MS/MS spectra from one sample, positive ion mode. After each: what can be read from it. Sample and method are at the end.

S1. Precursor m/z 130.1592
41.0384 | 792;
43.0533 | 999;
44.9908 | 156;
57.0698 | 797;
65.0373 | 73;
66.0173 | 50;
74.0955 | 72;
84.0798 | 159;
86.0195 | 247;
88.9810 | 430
The ion is C8H20N+. Class: Organonitrogen compounds. Retention 204 s.
Assigned peaks: 41.0384 C3H5+ loss of C5H15N; 43.0533 C3H7+ loss of C5H13N; 57.0698 C4H9+ loss of C4H11N; 74.0955 C4H12N+ loss of C4H8

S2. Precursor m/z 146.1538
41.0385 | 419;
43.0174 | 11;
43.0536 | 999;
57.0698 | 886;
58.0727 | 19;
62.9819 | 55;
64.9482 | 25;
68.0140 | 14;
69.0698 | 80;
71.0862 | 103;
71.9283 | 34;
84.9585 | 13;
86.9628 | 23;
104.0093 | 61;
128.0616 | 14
The ion is C8H20NO+. Class: Organonitrogen compounds. Retention 205 s.
Assigned peaks: 41.0385 C3H5+; 43.0536 C3H7+; 57.0698 C4H9+ loss of C4H11NO; 69.0698 C5H9+ loss of C3H11NO; 71.0862 C5H11+ loss of C3H9NO

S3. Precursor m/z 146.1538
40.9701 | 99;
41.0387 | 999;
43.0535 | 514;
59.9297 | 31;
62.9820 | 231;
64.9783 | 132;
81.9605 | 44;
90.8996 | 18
The ion is C8H20NO+. Retention 205 s.
Assigned peaks: 41.0387 C3H5+; 43.0535 C3H7+

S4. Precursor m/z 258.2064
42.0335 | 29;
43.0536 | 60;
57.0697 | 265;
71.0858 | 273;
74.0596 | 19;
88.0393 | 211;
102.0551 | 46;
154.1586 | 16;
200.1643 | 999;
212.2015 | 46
C14H28NO3+; most likely C14H27NO3 as [M+H]+. No structure assigned. Retention 206 s.
Assigned peaks: 43.0536 C3H7+; 57.0697 C4H9+; 71.0858 C5H11+; 88.0393 C3H6NO2+; 102.0551 C4H8NO2+; 200.1643 C11H22NO2+ loss of C3H6O; 212.2015 C13H26NO+ loss of CH2O2

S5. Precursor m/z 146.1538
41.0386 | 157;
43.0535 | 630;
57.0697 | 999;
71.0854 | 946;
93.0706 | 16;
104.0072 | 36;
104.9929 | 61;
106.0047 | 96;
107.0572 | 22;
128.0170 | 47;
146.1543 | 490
The ion is C8H20NO+. Class: Organonitrogen compounds. Retention 206 s.
Assigned peaks: 41.0386 C3H5+; 43.0535 C3H7+; 57.0697 C4H9+ loss of C4H11NO; 71.0854 C5H11+ loss of C3H9NO; 146.1543 C8H20NO+ (precursor)

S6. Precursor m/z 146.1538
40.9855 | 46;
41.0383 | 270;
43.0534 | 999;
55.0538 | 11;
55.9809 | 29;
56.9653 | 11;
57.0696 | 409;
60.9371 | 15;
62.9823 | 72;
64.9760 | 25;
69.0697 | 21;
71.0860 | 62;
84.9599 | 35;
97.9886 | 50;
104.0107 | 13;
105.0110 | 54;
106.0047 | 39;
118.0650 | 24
The ion is C8H20NO+. Class: Organonitrogen compounds. Retention 206 s.
Assigned peaks: 41.0383 C3H5+; 43.0534 C3H7+; 57.0696 C4H9+ loss of C4H11NO; 71.0860 C5H11+ loss of C3H9NO

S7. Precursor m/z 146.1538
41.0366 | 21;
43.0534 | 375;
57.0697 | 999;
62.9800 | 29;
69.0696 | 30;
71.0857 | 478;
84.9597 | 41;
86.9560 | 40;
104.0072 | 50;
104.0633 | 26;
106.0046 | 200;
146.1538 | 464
The ion is C8H20NO+. Class: Organonitrogen compounds. Retention 208 s.
Assigned peaks: 43.0534 C3H7+; 57.0697 C4H9+ loss of C4H11NO; 71.0857 C5H11+ loss of C3H9NO; 146.1538 C8H20NO+ (precursor)

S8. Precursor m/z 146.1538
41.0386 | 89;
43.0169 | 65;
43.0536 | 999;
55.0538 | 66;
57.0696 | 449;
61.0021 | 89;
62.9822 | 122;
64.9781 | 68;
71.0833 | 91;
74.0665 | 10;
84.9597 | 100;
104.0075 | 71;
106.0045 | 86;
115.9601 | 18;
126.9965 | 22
The ion is C8H20NO+. Class: Organonitrogen compounds. Retention 208 s.
Assigned peaks: 41.0386 C3H5+; 43.0169 C2H3O+; 43.0536 C3H7+; 55.0538 C4H7+ loss of C4H13NO; 57.0696 C4H9+ loss of C4H11NO

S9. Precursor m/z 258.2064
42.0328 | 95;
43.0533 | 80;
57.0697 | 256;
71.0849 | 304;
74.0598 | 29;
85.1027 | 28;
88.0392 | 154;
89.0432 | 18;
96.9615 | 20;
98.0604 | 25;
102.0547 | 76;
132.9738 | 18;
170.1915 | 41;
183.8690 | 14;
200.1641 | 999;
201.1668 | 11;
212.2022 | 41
C14H28NO3+; most likely C14H27NO3 as [M+H]+. No structure assigned. Retention 210 s.
Assigned peaks: 42.0328 C2H4N+; 43.0533 C3H7+; 57.0697 C4H9+; 71.0849 C5H11+; 88.0392 C3H6NO2+; 102.0547 C4H8NO2+; 200.1641 C11H22NO2+ loss of C3H6O

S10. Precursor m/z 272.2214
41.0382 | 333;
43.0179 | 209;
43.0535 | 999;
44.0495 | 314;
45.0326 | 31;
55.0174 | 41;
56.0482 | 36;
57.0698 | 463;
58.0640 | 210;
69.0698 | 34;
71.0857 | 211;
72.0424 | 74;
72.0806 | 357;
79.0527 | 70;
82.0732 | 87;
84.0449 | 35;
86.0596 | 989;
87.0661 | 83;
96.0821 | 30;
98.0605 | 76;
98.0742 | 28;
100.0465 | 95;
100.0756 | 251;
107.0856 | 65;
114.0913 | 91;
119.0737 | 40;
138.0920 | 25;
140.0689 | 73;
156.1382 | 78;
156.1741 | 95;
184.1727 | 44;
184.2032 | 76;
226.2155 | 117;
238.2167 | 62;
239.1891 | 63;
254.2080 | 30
C15H30NO3+; most likely C15H29NO3 as [M+H]+. No structure assigned. Retention 211 s.
Assigned peaks: 41.0382 C3H5+; 43.0179 C2H3O+; 43.0535 C3H7+; 44.0495 C2H6N+; 55.0174 C3H3O+; 57.0698 C4H9+; 58.0640 C3H8N+; 71.0857 C5H11+; 72.0806 C4H10N+; 86.0596 C4H8NO+; 98.0605 C5H8NO+; 100.0756 C5H10NO+; 107.0856 C8H11+; 114.0913 C6H12NO+; 156.1382 C9H18NO+; 156.1741 C10H22N+; 226.2155 C14H28NO+ loss of CH2O2

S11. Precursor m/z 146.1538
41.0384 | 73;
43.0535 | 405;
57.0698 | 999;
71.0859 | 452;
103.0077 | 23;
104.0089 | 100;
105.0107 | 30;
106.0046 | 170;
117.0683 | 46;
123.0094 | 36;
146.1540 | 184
The ion is C8H20NO+. Class: Organonitrogen compounds. Retention 212 s.
Assigned peaks: 41.0384 C3H5+; 43.0535 C3H7+; 57.0698 C4H9+ loss of C4H11NO; 71.0859 C5H11+ loss of C3H9NO; 146.1540 C8H20NO+ (precursor)

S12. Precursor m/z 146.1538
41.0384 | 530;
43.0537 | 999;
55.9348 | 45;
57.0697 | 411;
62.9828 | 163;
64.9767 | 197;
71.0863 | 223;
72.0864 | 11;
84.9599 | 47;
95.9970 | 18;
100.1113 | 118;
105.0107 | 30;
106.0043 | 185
C8H20NO+; most likely C8H19NO as [M+H]+. No structure assigned. Class: Organonitrogen compounds. Retention 212 s.
Assigned peaks: 41.0384 C3H5+; 43.0537 C3H7+; 57.0697 C4H9+ loss of C4H11NO; 71.0863 C5H11+ loss of C3H9NO; 100.1113 C6H14N+ loss of C2H6O
Ranked candidates for C8H19NO [M+H]+: N-octylhydroxylamine, CCCCCCCCNO (9%); O-octylhydroxylamine, CCCCCCCCON (8%); not listed (83%)

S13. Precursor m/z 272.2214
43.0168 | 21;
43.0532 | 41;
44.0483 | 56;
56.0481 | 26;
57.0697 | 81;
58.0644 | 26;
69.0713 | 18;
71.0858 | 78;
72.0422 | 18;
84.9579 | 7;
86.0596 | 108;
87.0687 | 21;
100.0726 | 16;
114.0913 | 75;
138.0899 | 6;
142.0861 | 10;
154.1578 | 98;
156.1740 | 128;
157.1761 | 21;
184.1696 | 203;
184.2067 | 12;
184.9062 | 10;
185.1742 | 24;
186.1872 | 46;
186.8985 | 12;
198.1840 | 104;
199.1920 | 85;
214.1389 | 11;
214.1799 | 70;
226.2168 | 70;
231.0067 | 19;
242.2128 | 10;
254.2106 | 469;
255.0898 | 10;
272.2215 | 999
The ion is C15H30NO3+. Retention 213 s.
Assigned peaks: 43.0168 C2H3O+; 43.0532 C3H7+; 57.0697 C4H9+; 58.0644 C3H8N+; 71.0858 C5H11+; 86.0596 C4H8NO+; 114.0913 C6H12NO+; 154.1578 C10H20N+; 156.1740 C10H22N+; 184.1696 C11H22NO+ loss of C4H8O2; 198.1840 C12H24NO+ loss of C3H6O2; 214.1799 C12H24NO2+ loss of C3H6O; 226.2168 C14H28NO+ loss of CH2O2; 254.2106 C15H28NO2+ loss of H2O; 272.2215 C15H30NO3+ (precursor)

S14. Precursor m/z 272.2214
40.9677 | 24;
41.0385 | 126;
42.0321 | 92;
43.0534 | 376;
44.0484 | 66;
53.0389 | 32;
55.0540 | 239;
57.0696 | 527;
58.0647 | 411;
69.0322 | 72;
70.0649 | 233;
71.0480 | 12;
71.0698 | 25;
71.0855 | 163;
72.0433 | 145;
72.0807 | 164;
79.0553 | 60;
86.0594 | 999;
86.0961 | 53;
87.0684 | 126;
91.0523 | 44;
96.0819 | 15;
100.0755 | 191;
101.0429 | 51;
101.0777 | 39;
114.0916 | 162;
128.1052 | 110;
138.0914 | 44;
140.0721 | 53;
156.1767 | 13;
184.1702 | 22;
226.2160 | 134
C15H30NO3+; most likely C15H29NO3 as [M+H]+. No structure assigned. Retention 213 s.
Assigned peaks: 41.0385 C3H5+; 43.0534 C3H7+; 44.0484 C2H6N+; 55.0540 C4H7+; 57.0696 C4H9+; 58.0647 C3H8N+; 70.0649 C4H8N+; 71.0855 C5H11+; 72.0433 C3H6NO+; 72.0807 C4H10N+; 86.0594 C4H8NO+; 86.0961 C5H12N+; 100.0755 C5H10NO+; 114.0916 C6H12NO+; 138.0914 C8H12NO+; 226.2160 C14H28NO+ loss of CH2O2

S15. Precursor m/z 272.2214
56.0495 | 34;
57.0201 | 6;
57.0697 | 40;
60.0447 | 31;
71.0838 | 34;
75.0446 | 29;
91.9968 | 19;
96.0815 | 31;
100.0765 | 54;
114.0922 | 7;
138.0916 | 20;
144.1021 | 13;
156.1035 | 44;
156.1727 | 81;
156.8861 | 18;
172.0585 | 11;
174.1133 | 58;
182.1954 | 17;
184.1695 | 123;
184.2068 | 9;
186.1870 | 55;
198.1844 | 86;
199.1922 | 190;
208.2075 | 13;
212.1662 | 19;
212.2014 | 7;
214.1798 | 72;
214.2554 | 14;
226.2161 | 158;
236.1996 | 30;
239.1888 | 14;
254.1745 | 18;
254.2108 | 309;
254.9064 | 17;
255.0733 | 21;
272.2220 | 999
The ion is C15H30NO3+. Retention 215 s.
Assigned peaks: 56.0495 C3H6N+; 57.0697 C4H9+; 60.0447 C2H6NO+; 75.0446 C3H7O2+; 96.0815 C6H10N+; 100.0765 C5H10NO+; 138.0916 C8H12NO+; 144.1021 C7H14NO2+; 174.1133 C8H16NO3+ loss of C7H14; 184.1695 C11H22NO+ loss of C4H8O2; 198.1844 C12H24NO+ loss of C3H6O2; 214.1798 C12H24NO2+ loss of C3H6O; 226.2161 C14H28NO+ loss of CH2O2; 236.1996 C15H26NO+ loss of 2 H2O; 254.2108 C15H28NO2+ loss of H2O; 272.2220 C15H30NO3+ (precursor)

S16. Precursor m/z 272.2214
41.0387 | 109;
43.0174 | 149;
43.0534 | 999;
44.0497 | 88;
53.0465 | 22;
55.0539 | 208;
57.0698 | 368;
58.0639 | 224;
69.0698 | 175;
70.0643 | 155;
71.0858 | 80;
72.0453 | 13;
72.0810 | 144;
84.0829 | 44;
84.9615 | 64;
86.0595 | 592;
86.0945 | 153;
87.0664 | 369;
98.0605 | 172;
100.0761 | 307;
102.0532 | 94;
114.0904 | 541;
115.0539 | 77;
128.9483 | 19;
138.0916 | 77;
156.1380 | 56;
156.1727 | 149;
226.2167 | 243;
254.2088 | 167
C15H30NO3+; most likely C15H29NO3 as [M+H]+. No structure assigned. Retention 215 s.
Assigned peaks: 41.0387 C3H5+; 43.0174 C2H3O+; 43.0534 C3H7+; 44.0497 C2H6N+; 55.0539 C4H7+; 57.0698 C4H9+; 69.0698 C5H9+; 70.0643 C4H8N+; 71.0858 C5H11+; 72.0810 C4H10N+; 86.0595 C4H8NO+; 98.0605 C5H8NO+; 100.0761 C5H10NO+; 114.0904 C6H12NO+; 115.0539 C9H7+; 138.0916 C8H12NO+; 156.1380 C9H18NO+; 226.2167 C14H28NO+ loss of CH2O2

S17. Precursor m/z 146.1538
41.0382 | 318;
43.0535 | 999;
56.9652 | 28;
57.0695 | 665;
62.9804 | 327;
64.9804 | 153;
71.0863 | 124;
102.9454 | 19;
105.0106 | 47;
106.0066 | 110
The ion is C8H20NO+. Class: Organonitrogen compounds. Retention 215 s.
Assigned peaks: 41.0382 C3H5+; 43.0535 C3H7+; 57.0695 C4H9+ loss of C4H11NO; 71.0863 C5H11+ loss of C3H9NO

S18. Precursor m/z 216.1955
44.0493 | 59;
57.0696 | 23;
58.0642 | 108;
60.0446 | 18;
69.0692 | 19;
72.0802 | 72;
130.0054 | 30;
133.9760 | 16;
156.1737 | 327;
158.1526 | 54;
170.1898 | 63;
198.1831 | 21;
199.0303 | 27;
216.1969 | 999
C12H26NO2+; most likely C12H25NO2 as [M+H]+. No structure assigned. Retention 216 s.
Assigned peaks: 44.0493 C2H6N+; 57.0696 C4H9+; 58.0642 C3H8N+; 60.0446 C2H6NO+; 69.0692 C5H9+; 72.0802 C4H10N+; 156.1737 C10H22N+ loss of C2H4O2; 170.1898 C11H24N+ loss of CH2O2; 216.1969 C12H26NO2+ (precursor)

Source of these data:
Organism or sample type: Phaeobacter piscinae
Mass spectrometer: 6540 Q-TOF LC/MS
Sample metadata: time: 72 h; strain: S26; genotype: tdaB deletion mutant; genome: PRJNA266107
Data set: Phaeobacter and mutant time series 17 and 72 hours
